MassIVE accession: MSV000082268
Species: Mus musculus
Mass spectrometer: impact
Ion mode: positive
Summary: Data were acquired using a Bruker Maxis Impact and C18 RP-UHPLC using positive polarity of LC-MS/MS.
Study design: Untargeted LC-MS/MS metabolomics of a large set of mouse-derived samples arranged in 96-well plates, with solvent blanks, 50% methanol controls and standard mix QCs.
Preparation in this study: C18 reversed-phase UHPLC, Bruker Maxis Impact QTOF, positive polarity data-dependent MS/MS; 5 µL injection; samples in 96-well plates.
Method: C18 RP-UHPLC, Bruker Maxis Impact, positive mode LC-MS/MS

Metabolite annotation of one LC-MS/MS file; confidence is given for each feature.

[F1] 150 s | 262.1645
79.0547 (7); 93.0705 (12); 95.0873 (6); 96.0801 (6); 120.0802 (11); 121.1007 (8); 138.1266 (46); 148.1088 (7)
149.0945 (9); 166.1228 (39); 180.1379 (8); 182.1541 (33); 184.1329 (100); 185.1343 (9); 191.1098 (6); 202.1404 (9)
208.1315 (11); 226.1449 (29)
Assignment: Ion C12H24NO5+, likely [M+H]+ of C12H23NO5; structure open.
Peak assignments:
184.1329 = C10H18NO2+ (C2H6O3 lost)
182.1541 = C11H20NO+ (CH4O4 lost)
180.1379 = C11H18NO+ (CH6O4 lost)
166.1228 = C10H16NO+ (C2H8O4 lost)
138.1266 = C9H16N+
121.1007 = C9H13+
120.0802 = C8H10N+
96.0801 = C6H10N+
93.0705 = C7H9+
79.0547 = C6H7+

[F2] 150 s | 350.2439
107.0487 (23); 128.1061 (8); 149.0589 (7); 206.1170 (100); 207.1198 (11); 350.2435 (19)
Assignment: Ion C19H32N3O3+, likely [M+H]+ of C19H31N3O3; structure open.
Possible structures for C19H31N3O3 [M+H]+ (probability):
CCC(=O)NCCCCNCCCNC(=O)CCc1ccc(O)cc1 (in silico): 0.17
none of these: 0.83
Peak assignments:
350.2435 = precursor
206.1170 = C12H16NO2+
149.0589 = C9H9O2+
128.1061 = C7H14NO+
107.0487 = C7H7O+

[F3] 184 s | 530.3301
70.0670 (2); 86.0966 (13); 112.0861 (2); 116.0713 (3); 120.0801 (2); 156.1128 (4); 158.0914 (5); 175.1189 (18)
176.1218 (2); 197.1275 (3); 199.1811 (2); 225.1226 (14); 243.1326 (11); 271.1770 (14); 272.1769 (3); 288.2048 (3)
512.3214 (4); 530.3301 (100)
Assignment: Ion C23H44N7O7+, likely [M+H]+ of C23H43N7O7; structure open.
Peak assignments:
530.3301 = precursor
288.2048 = C15H24N6+•
272.1769 = C18H24O2+•
243.1326 = C11H19N2O4+
225.1226 = C11H17N2O3+
197.1275 = C10H17N2O2+
175.1189 = C6H15N4O2+
158.0914 = C6H12N3O2+
156.1128 = C7H14N3O+
120.0801 = C8H10N+
112.0861 = C5H10N3+
86.0966 = C5H12N+
